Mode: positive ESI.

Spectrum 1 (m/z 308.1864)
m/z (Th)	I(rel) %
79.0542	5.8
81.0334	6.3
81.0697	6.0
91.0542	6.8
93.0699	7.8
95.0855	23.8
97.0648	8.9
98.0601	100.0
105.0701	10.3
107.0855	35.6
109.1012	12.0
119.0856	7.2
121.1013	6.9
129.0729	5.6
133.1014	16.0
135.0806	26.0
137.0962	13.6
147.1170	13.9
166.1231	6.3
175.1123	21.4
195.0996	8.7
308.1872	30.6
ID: The ion is C17H26NO4+. Retention time: 483 s.
Annotated peaks: 308.1872 = precursor | 175.1123 = C12H15O+ | 166.1231 = C10H16NO+ | 147.1170 = C11H15+ | 137.0962 = C9H13O+ | 135.0806 = C9H11O+ | 133.1014 = C10H13+ | 121.1013 = C9H13+ | 119.0856 = C9H11+ | 109.1012 = C8H13+ | 107.0855 = C8H11+ | 105.0701 = C8H9+ | 98.0601 = C5H8NO+ | 97.0648 = C6H9O+ | 95.0855 = C7H11+ | 93.0699 = C7H9+ | 91.0542 = C7H7+ | 81.0697 = C6H9+ | 81.0334 = C5H5O+ | 79.0542 = C6H7+

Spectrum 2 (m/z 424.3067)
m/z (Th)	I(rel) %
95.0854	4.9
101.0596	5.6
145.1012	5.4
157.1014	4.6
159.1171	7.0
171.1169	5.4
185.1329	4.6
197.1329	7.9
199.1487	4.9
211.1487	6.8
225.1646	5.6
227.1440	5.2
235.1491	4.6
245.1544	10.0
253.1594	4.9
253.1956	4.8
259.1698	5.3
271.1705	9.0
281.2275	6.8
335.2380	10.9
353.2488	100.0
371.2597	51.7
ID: [M+NH4]+ of C24H38O5. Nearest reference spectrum 3-Dehydrocholic acid, CC(CCC(=O)O)C1CCC2C3C(O)CC4CC(=O)CCC4(C)C3CC(O)C12C; the fit is partial, so an isomer is as likely. Class: Lipids and lipid-like molecules > Steroids and steroid derivatives. Retention time: 491 s.
Annotated peaks: 371.2597 = C24H35O3+ loss of 2 H2O + NH3 | 353.2488 = C24H33O2+ loss of H9NO3 | 335.2380 = C24H31O+ loss of H11NO4 | 227.1440 = C16H19O+ | 225.1646 = C17H21+ | 211.1487 = C16H19+ | 199.1487 = C15H19+ | 197.1329 = C15H17+ | 185.1329 = C14H17+ | 171.1169 = C13H15+ | 159.1171 = C12H15+ | 157.1014 = C12H13+ | 145.1012 = C11H13+ | 101.0596 = C5H9O2+ | 95.0854 = C7H11+

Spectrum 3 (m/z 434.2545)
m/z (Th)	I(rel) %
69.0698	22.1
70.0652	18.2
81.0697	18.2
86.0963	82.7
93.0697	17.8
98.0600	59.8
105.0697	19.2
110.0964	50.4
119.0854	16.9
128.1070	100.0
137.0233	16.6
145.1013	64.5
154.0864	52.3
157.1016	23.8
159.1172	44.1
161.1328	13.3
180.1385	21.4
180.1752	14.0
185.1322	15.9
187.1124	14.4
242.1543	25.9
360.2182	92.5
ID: The ion is C24H36NO6+. Retention time: 483 s.
Annotated peaks: 360.2182 = C21H30NO4+ loss of C3H6O2 | 242.1543 = C16H20NO+ | 187.1124 = C13H15O+ | 185.1322 = C14H17+ | 180.1752 = C12H22N+ | 180.1385 = C11H18NO+ | 161.1328 = C12H17+ | 159.1172 = C12H15+ | 157.1016 = C12H13+ | 154.0864 = C8H12NO2+ | 145.1013 = C11H13+ | 137.0233 = C7H5O3+ | 128.1070 = C7H14NO+ | 119.0854 = C9H11+ | 110.0964 = C7H12N+ | 105.0697 = C8H9+ | 98.0600 = C5H8NO+ | 93.0697 = C7H9+ | 86.0963 = C5H12N+ | 81.0697 = C6H9+ | 70.0652 = C4H8N+ | 69.0698 = C5H9+

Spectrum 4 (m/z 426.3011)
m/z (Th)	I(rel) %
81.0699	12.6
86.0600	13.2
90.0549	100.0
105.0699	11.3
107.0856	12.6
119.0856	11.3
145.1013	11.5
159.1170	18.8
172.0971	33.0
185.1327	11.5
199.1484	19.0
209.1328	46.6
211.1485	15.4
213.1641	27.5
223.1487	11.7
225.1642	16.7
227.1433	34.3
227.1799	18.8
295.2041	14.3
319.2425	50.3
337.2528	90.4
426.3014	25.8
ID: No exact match. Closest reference: Ala-DCA, CC(NC(=O)CCC(C)C1CCC2C3CCC4CC(O)CCC4(C)C3CC(O)C12C)C(=O)O ([M+H-2H2O]+ 428.3159), shifted by -2.0157 (-H2). (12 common, 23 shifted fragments) Ion formula C27H40NO3+. Treat the relationship as a lead only. Retention time: 488 s.
Annotated peaks: 426.3014 = precursor | 337.2528 = C24H33O+ loss of C3H7NO2 | 319.2425 = C24H31+ | 227.1799 = C17H23+ | 227.1433 = C16H19O+ | 225.1642 = C17H21+ | 223.1487 = C17H19+ | 213.1641 = C16H21+ | 211.1485 = C16H19+ | 209.1328 = C16H17+ | 199.1484 = C15H19+ | 185.1327 = C14H17+ | 172.0971 = C8H14NO3+ | 159.1170 = C12H15+ | 145.1013 = C11H13+ | 119.0856 = C9H11+ | 107.0856 = C8H11+ | 105.0699 = C8H9+ | 90.0549 = C3H8NO2+ | 81.0699 = C6H9+

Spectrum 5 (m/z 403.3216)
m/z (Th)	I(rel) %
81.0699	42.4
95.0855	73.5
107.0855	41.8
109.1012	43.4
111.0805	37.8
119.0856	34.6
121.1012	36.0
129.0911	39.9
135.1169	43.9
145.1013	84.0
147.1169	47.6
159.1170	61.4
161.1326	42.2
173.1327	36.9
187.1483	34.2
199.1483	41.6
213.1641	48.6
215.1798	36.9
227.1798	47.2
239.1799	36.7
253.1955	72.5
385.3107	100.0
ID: The ion is C26H43O3+. Likely class: Steroids and steroid derivatives. Retention time: 497 s.
Annotated peaks: 385.3107 = C26H41O2+ loss of H2O | 227.1798 = C17H23+ | 215.1798 = C16H23+ | 213.1641 = C16H21+ | 199.1483 = C15H19+ | 187.1483 = C14H19+ | 173.1327 = C13H17+ | 161.1326 = C12H17+ | 159.1170 = C12H15+ | 147.1169 = C11H15+ | 145.1013 = C11H13+ | 135.1169 = C10H15+ | 129.0911 = C7H13O2+ | 121.1012 = C9H13+ | 119.0856 = C9H11+ | 111.0805 = C7H11O+ | 109.1012 = C8H13+ | 107.0855 = C8H11+ | 95.0855 = C7H11+ | 81.0699 = C6H9+

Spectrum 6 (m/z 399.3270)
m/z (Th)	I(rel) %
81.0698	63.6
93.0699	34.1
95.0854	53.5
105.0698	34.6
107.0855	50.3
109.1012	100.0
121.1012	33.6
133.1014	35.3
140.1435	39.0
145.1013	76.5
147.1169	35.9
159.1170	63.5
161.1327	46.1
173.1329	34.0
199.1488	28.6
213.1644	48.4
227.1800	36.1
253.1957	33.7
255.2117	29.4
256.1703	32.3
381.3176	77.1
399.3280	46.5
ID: The ion is C27H43O2+. Likely class: Steroids and steroid derivatives. Retention time: 485 s.
Annotated peaks: 399.3280 = precursor | 255.2117 = C19H27+ | 253.1957 = C19H25+ | 227.1800 = C17H23+ | 213.1644 = C16H21+ | 199.1488 = C15H19+ | 173.1329 = C13H17+ | 161.1327 = C12H17+ | 159.1170 = C12H15+ | 147.1169 = C11H15+ | 145.1013 = C11H13+ | 133.1014 = C10H13+ | 121.1012 = C9H13+ | 109.1012 = C8H13+ | 107.0855 = C8H11+ | 105.0698 = C8H9+ | 95.0854 = C7H11+ | 93.0699 = C7H9+ | 81.0698 = C6H9+

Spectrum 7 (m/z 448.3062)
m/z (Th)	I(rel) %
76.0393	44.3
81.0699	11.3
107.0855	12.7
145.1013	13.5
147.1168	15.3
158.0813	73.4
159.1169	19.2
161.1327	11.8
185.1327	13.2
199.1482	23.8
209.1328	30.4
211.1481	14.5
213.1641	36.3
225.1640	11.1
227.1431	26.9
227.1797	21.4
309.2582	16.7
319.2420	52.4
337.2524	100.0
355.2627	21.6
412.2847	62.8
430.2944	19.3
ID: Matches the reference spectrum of glycocholic acid. Formula C26H43NO6, ion [M+H-H2O]+, structure CC12CCC(O)CC1CC(O)C1C2CC(O)C2(C)C(C(C)CCC(=O)NCC(=O)O)CCC12. Belongs to Lipids and lipid-like molecules > Steroids and steroid derivatives. Retention time: 494 s.
Annotated peaks: 430.2944 = C26H40NO4+ loss of H2O | 412.2847 = C26H38NO3+ loss of 2 H2O | 355.2627 = C24H35O2+ loss of C2H7NO3 | 337.2524 = C24H33O+ | 319.2420 = C24H31+ | 309.2582 = C23H33+ | 227.1797 = C17H23+ | 227.1431 = C16H19O+ | 225.1640 = C17H21+ | 213.1641 = C16H21+ | 211.1481 = C16H19+ | 209.1328 = C16H17+ | 199.1482 = C15H19+ | 185.1327 = C14H17+ | 161.1327 = C12H17+ | 159.1169 = C12H15+ | 158.0813 = C7H12NO3+ | 147.1168 = C11H15+ | 145.1013 = C11H13+ | 107.0855 = C8H11+ | 81.0699 = C6H9+ | 76.0393 = C2H6NO2+

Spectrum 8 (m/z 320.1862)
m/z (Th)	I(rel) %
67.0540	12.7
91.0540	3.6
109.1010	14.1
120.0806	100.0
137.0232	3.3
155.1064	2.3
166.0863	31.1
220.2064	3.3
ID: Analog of 3-hydroxynonanoyl phenylalanine (CCCCCCC(O)CC(=O)NC(Cc1ccccc1)C(=O)O); mass difference -2.0157, -H2. (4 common, 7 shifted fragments) Ion C18H26NO4+, neutral C18H25NO4. Suggests two fewer hydrogens (one more ring or double bond). The formula is firmer than the structure. Retention time: 482 s.
Annotated peaks: 166.0863 = C9H12NO2+ | 120.0806 = C8H10N+ | 109.1010 = C8H13+ | 91.0540 = C7H7+ | 67.0540 = C5H7+

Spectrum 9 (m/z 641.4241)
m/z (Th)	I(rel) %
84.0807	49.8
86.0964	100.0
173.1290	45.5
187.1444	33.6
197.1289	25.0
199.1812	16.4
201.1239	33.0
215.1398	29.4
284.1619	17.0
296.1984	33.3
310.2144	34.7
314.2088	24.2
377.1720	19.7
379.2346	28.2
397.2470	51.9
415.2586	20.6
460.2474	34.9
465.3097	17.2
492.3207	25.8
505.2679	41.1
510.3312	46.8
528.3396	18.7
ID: Ion C31H57N6O8+, likely [M+H]+ of C31H56N6O8; structure open. Likely class: Carboxylic acids and derivatives. Retention time: 487 s.
Annotated peaks: 528.3396 = C25H46N5O7+ | 465.3097 = C26H43NO6+• | 397.2470 = C21H35NO6+• | 379.2346 = C19H31N4O4+ | 296.1984 = C17H28O4+• | 284.1619 = C15H24O5+• | 215.1398 = C10H19N2O3+ | 201.1239 = C9H17N2O3+ | 199.1812 = C11H23N2O+ | 197.1289 = C10H17N2O2+ | 187.1444 = C9H19N2O2+ | 173.1290 = C8H17N2O2+ | 86.0964 = C5H12N+ | 84.0807 = C5H10N+

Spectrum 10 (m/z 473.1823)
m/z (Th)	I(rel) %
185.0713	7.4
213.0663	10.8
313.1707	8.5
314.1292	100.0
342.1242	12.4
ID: Ion C26H25N4O5+, likely [M+H]+ of C26H24N4O5; structure open. Likely class: Carboxylic acids and derivatives. Retention time: 497 s.
Annotated peaks: 342.1242 = C21H16N3O2+ | 314.1292 = C20H16N3O+ | 313.1707 = C22H21N2+ | 213.0663 = C12H9N2O2+ | 185.0713 = C11H9N2O+
Structure candidates for C26H24N4O5 [M+H]+, most likely first: O=C(NC(Cc1ccccc1)C(=O)N1CC(O)CC1C(=O)O)c1cc2c(cn1)[nH]c1ccccc12 (in silico), p=11% | not listed, p=89%

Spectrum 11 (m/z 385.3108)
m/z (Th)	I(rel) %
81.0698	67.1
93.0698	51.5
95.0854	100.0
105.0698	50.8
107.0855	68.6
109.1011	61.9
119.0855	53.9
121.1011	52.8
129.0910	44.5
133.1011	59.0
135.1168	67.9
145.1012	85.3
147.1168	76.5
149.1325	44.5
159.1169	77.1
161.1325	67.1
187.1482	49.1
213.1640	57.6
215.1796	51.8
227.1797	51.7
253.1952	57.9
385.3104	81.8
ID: The ion is C26H41O2+. Likely class: Steroids and steroid derivatives. Possibly an in-source product of scan 5. Retention time: 496 s.
Annotated peaks: 385.3104 = precursor | 253.1952 = C19H25+ | 227.1797 = C17H23+ | 215.1796 = C16H23+ | 213.1640 = C16H21+ | 187.1482 = C14H19+ | 161.1325 = C12H17+ | 159.1169 = C12H15+ | 149.1325 = C11H17+ | 147.1168 = C11H15+ | 145.1012 = C11H13+ | 135.1168 = C10H15+ | 133.1011 = C10H13+ | 129.0910 = C7H13O2+ | 121.1011 = C9H13+ | 119.0855 = C9H11+ | 109.1011 = C8H13+ | 107.0855 = C8H11+ | 105.0698 = C8H9+ | 95.0854 = C7H11+ | 93.0698 = C7H9+ | 81.0698 = C6H9+

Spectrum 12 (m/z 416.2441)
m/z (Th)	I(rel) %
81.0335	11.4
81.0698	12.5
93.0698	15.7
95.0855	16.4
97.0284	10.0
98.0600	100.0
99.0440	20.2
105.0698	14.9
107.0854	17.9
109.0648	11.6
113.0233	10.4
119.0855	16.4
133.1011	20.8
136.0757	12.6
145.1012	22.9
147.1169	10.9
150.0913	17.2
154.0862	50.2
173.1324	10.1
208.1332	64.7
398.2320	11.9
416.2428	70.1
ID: Ion formula probably C24H34NO5+. Retention time: 490 s.
Annotated peaks: 416.2428 = precursor | 398.2320 = C24H32NO4+ loss of H2O | 208.1332 = C12H18NO2+ | 173.1324 = C13H17+ | 154.0862 = C8H12NO2+ | 150.0913 = C9H12NO+ | 147.1169 = C11H15+ | 145.1012 = C11H13+ | 136.0757 = C8H10NO+ | 133.1011 = C10H13+ | 119.0855 = C9H11+ | 113.0233 = C5H5O3+ | 109.0648 = C7H9O+ | 107.0854 = C8H11+ | 105.0698 = C8H9+ | 99.0440 = C5H7O2+ | 98.0600 = C5H8NO+ | 97.0284 = C5H5O2+ | 95.0855 = C7H11+ | 93.0698 = C7H9+ | 81.0698 = C6H9+ | 81.0335 = C5H5O+

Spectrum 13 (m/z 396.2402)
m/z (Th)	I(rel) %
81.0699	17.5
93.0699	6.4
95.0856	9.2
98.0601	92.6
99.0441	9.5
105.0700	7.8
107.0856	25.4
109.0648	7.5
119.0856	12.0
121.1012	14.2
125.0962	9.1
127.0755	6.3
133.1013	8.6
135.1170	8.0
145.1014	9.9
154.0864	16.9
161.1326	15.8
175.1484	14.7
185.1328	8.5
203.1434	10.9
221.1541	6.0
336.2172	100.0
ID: C22H30N5O2+ fits the precursor and fragments; [M+H]+ of C22H29N5O2. Structure not assigned. Retention time: 484 s.
Annotated peaks: 336.2172 = C20H26N5+ loss of C2H4O2 | 221.1541 = C14H21O2+ | 203.1434 = C14H19O+ | 185.1328 = C14H17+ | 175.1484 = C13H19+ | 161.1326 = C12H17+ | 154.0864 = C8H12NO2+ | 145.1014 = C11H13+ | 135.1170 = C10H15+ | 133.1013 = C10H13+ | 127.0755 = C7H11O2+ | 125.0962 = C8H13O+ | 121.1012 = C9H13+ | 119.0856 = C9H11+ | 109.0648 = C7H9O+ | 107.0856 = C8H11+ | 105.0700 = C8H9+ | 99.0441 = C5H7O2+ | 98.0601 = C5H8NO+ | 95.0856 = C7H11+ | 93.0699 = C7H9+ | 81.0699 = C6H9+

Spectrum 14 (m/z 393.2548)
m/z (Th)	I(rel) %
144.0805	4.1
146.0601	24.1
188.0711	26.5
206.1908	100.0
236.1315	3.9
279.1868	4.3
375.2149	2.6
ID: The ion is C25H33N2O2+. Retention time: 489 s.
Annotated peaks: 279.1868 = C19H23N2+ | 206.1908 = C14H24N+ | 188.0711 = C11H10NO2+ | 146.0601 = C9H8NO+ | 144.0805 = C10H10N+

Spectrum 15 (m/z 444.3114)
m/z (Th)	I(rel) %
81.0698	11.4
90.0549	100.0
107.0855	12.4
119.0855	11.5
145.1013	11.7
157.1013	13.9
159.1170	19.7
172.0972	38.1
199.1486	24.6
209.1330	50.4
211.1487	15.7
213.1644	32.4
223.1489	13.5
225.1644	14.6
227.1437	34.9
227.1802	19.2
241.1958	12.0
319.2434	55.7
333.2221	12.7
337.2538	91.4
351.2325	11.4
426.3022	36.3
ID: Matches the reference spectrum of Ala-CA. Formula C27H45NO6, ion [M+H-2H2O]+, structure CC(NC(=O)CCC(C)C1CCC2C3C(O)CC4CC(O)CCC4(C)C3CC(O)C12C)C(=O)O. Alternative with the same formula: Ala-aMCA (CC(NC(=O)CCC(C)C1CCC2C3C(O)C(O)C4CC(O)CCC4(C)C3CCC12C)C(=O)O). Retention time: 488 s.
Annotated peaks: 426.3022 = C27H40NO3+ loss of H2O | 337.2538 = C24H33O+ | 319.2434 = C24H31+ | 241.1958 = C18H25+ | 227.1802 = C17H23+ | 227.1437 = C16H19O+ | 225.1644 = C17H21+ | 223.1489 = C17H19+ | 213.1644 = C16H21+ | 211.1487 = C16H19+ | 209.1330 = C16H17+ | 199.1486 = C15H19+ | 172.0972 = C8H14NO3+ | 159.1170 = C12H15+ | 157.1013 = C12H13+ | 145.1013 = C11H13+ | 119.0855 = C9H11+ | 107.0855 = C8H11+ | 90.0549 = C3H8NO2+

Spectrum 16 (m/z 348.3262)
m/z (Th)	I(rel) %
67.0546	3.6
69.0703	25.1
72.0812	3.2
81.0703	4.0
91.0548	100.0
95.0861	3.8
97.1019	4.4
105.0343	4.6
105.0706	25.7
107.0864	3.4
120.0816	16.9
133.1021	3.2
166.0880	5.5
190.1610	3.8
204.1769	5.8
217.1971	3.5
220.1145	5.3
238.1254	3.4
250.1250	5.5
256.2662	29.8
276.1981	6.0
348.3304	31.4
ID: The ion is C23H42NO+. Retention time: 494 s.
Annotated peaks: 348.3304 = precursor | 120.0816 = C8H10N+ | 105.0706 = C8H9+ | 105.0343 = C7H5O+ | 97.1019 = C7H13+ | 91.0548 = C7H7+ | 69.0703 = C5H9+

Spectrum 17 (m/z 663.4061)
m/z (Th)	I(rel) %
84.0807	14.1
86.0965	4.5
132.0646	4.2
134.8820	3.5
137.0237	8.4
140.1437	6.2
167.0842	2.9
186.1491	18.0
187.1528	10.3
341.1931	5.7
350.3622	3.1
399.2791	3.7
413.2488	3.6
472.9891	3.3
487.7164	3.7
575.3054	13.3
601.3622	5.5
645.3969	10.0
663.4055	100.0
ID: Ion C31H56N6NaO8+, likely [M+Na]+ of C31H56N6O8; structure open. Likely class: Carboxylic acids and derivatives. This ion alone may not settle the call. Retention time: 487 s.
Annotated peaks: 663.4055 = precursor | 645.3969 = C31H54N6NaO7+ loss of H2O | 575.3054 = C27H44N4NaO8+ loss of C4H12N2 | 413.2488 = C16H34N6NaO5+ | 399.2791 = C28H35N2+ | 186.1491 = C10H20NO2+ | 140.1437 = C9H18N+ | 137.0237 = C7H5O3+ | 86.0965 = C5H12N+ | 84.0807 = C5H10N+

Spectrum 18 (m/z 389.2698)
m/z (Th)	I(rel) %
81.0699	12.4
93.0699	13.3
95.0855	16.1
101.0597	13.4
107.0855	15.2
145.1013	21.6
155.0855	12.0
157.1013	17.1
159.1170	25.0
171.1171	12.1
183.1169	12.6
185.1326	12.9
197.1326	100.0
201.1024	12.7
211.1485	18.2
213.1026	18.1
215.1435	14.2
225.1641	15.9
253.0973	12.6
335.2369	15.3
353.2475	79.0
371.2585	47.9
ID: The ion is C24H37O4+. Likely class: Steroids and steroid derivatives. May be an in-source fragment. Retention time: 490 s.
Annotated peaks: 371.2585 = C24H35O3+ loss of H2O | 353.2475 = C24H33O2+ loss of 2 H2O | 335.2369 = C24H31O+ loss of 3 H2O | 225.1641 = C17H21+ | 215.1435 = C15H19O+ | 211.1485 = C16H19+ | 197.1326 = C15H17+ | 185.1326 = C14H17+ | 183.1169 = C14H15+ | 171.1171 = C13H15+ | 159.1170 = C12H15+ | 157.1013 = C12H13+ | 155.0855 = C12H11+ | 145.1013 = C11H13+ | 107.0855 = C8H11+ | 101.0597 = C5H9O2+ | 95.0855 = C7H11+ | 93.0699 = C7H9+ | 81.0699 = C6H9+

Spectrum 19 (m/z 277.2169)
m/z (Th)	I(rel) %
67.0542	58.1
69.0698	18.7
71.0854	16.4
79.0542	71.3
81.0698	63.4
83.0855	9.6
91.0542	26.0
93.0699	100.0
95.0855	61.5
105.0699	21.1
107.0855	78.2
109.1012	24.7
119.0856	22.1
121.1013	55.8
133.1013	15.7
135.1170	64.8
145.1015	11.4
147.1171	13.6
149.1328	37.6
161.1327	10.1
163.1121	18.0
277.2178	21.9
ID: The ion is C18H29O2+. Retention time: 488 s.
Annotated peaks: 277.2178 = precursor | 163.1121 = C11H15O+ | 161.1327 = C12H17+ | 149.1328 = C11H17+ | 147.1171 = C11H15+ | 145.1015 = C11H13+ | 135.1170 = C10H15+ | 133.1013 = C10H13+ | 121.1013 = C9H13+ | 119.0856 = C9H11+ | 109.1012 = C8H13+ | 107.0855 = C8H11+ | 105.0699 = C8H9+ | 95.0855 = C7H11+ | 93.0699 = C7H9+ | 91.0542 = C7H7+ | 83.0855 = C6H11+ | 81.0698 = C6H9+ | 79.0542 = C6H7+ | 71.0854 = C5H11+ | 69.0698 = C5H9+ | 67.0542 = C5H7+

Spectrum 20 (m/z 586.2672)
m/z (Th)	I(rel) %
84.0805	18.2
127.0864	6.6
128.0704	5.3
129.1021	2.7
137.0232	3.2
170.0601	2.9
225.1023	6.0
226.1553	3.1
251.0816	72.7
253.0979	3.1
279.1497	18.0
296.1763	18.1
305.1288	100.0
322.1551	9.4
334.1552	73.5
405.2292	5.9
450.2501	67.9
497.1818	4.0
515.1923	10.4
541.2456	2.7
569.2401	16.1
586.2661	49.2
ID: Ion C32H36N5O6+, likely [M+H]+ of C32H35N5O6; structure open. Retention time: 486 s.
Annotated peaks: 586.2661 = precursor | 569.2401 = C32H33N4O6+ loss of NH3 | 515.1923 = C28H27N4O6+ loss of C4H9N | 497.1818 = C28H25N4O5+ loss of C4H11NO | 450.2501 = C25H32N5O3+ | 405.2292 = C24H29N4O2+ | 334.1552 = C20H20N3O2+ | 322.1551 = C19H20N3O2+ | 305.1288 = C19H17N2O2+ | 296.1763 = C18H22N3O+ | 279.1497 = C18H19N2O+ | 251.0816 = C15H11N2O2+ | 225.1023 = C14H13N2O+ | 128.0704 = C6H10NO2+ | 127.0864 = C6H11N2O+ | 84.0805 = C5H10N+

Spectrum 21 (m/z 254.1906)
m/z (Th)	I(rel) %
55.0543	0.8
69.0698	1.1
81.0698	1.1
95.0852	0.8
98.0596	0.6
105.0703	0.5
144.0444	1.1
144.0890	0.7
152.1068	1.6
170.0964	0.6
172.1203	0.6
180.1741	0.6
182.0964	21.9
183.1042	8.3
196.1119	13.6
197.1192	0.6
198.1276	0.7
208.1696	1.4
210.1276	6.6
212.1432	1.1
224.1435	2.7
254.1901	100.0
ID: The ion is C18H24N+. Retention time: 498 s.
Annotated peaks: 254.1901 = precursor | 224.1435 = C16H18N+ loss of C2H6 | 212.1432 = C15H18N+ loss of C3H6 | 210.1276 = C15H16N+ loss of C3H8 | 196.1119 = C14H14N+ loss of C4H10 | 183.1042 = C13H13N+• | 182.0964 = C13H12N+ loss of C5H12 | 81.0698 = C6H9+ | 69.0698 = C5H9+

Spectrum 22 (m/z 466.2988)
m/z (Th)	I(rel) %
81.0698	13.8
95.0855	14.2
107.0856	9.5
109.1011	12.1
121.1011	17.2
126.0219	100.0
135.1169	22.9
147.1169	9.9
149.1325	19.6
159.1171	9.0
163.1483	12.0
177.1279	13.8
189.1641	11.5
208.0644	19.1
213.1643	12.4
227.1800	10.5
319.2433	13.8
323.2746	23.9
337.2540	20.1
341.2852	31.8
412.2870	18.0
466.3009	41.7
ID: C26H45NO5S, seen as [M+H-H2O]+. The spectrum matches Taurolithocholic acid, CC(CCC(=O)NCCS(=O)(=O)O)C1CCC2C3CCC4CC(O)CCC4(C)C3CCC12C (MSI level 2). Retention time: 497 s.
Annotated peaks: 466.3009 = precursor | 341.2852 = C24H37O+ | 323.2746 = C24H35+ | 227.1800 = C17H23+ | 213.1643 = C16H21+ | 208.0644 = C7H14NO4S+ | 189.1641 = C14H21+ | 177.1279 = C12H17O+ | 163.1483 = C12H19+ | 159.1171 = C12H15+ | 149.1325 = C11H17+ | 147.1169 = C11H15+ | 135.1169 = C10H15+ | 126.0219 = C2H8NO3S+ | 121.1011 = C9H13+ | 109.1011 = C8H13+ | 107.0856 = C8H11+ | 95.0855 = C7H11+ | 81.0698 = C6H9+

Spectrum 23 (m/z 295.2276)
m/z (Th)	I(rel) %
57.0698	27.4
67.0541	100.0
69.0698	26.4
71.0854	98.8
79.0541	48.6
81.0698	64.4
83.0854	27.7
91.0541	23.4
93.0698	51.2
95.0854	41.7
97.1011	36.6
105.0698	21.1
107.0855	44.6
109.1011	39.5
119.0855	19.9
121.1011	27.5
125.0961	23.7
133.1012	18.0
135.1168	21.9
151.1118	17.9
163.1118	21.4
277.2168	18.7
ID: The ion is C18H31O3+. Retention time: 487 s.
Annotated peaks: 277.2168 = C18H29O2+ loss of H2O | 163.1118 = C11H15O+ | 151.1118 = C10H15O+ | 135.1168 = C10H15+ | 133.1012 = C10H13+ | 125.0961 = C8H13O+ | 121.1011 = C9H13+ | 119.0855 = C9H11+ | 109.1011 = C8H13+ | 107.0855 = C8H11+ | 105.0698 = C8H9+ | 97.1011 = C7H13+ | 95.0854 = C7H11+ | 93.0698 = C7H9+ | 91.0541 = C7H7+ | 83.0854 = C6H11+ | 81.0698 = C6H9+ | 79.0541 = C6H7+ | 71.0854 = C5H11+ | 69.0698 = C5H9+ | 67.0541 = C5H7+ | 57.0698 = C4H9+

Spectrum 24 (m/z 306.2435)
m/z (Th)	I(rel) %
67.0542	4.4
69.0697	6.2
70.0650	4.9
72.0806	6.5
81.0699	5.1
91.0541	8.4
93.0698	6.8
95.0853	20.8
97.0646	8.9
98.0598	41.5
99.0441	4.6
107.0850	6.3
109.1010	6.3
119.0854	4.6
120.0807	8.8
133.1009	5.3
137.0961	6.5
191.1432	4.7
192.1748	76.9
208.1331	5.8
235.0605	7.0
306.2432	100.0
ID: The ion is C19H32NO2+. Retention time: 483 s.
Annotated peaks: 306.2432 = precursor | 208.1331 = C12H18NO2+ loss of C7H14 | 192.1748 = C13H22N+ | 191.1432 = C13H19O+ | 137.0961 = C9H13O+ | 133.1009 = C10H13+ | 120.0807 = C8H10N+ | 119.0854 = C9H11+ | 109.1010 = C8H13+ | 107.0850 = C8H11+ | 99.0441 = C5H7O2+ | 98.0598 = C5H8NO+ | 97.0646 = C6H9O+ | 95.0853 = C7H11+ | 93.0698 = C7H9+ | 91.0541 = C7H7+ | 81.0699 = C6H9+ | 72.0806 = C4H10N+ | 70.0650 = C4H8N+ | 69.0697 = C5H9+ | 67.0542 = C5H7+

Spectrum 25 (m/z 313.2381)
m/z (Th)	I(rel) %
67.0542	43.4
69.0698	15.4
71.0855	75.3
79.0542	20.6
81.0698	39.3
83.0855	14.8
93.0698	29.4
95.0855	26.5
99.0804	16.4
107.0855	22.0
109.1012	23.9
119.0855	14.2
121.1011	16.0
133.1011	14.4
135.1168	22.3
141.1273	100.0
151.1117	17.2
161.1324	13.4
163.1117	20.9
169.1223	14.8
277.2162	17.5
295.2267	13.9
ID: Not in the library, but it fragments like FA 18:3;O offset by +18.0106 = +H2O. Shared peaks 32, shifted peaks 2. Ion formula C18H33O4+. Reads as water added: a hydrated form, or a less dehydrated ion of the same compound. Treat the relationship as a lead only. Retention time: 488 s.
Annotated peaks: 295.2267 = C18H31O3+ loss of H2O | 277.2162 = C18H29O2+ loss of 2 H2O | 169.1223 = C10H17O2+ | 163.1117 = C11H15O+ | 161.1324 = C12H17+ | 151.1117 = C10H15O+ | 141.1273 = C9H17O+ | 135.1168 = C10H15+ | 133.1011 = C10H13+ | 121.1011 = C9H13+ | 119.0855 = C9H11+ | 109.1012 = C8H13+ | 107.0855 = C8H11+ | 99.0804 = C6H11O+ | 95.0855 = C7H11+ | 93.0698 = C7H9+ | 83.0855 = C6H11+ | 81.0698 = C6H9+ | 79.0542 = C6H7+ | 71.0855 = C5H11+ | 69.0698 = C5H9+ | 67.0542 = C5H7+

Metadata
Organism or sample type: Burkholderia
MS platform: Orbitrap ID-X
Extract: butanol
Medium: 2S4G
Method: Orbitrap ID-X LC-MS/MS
Data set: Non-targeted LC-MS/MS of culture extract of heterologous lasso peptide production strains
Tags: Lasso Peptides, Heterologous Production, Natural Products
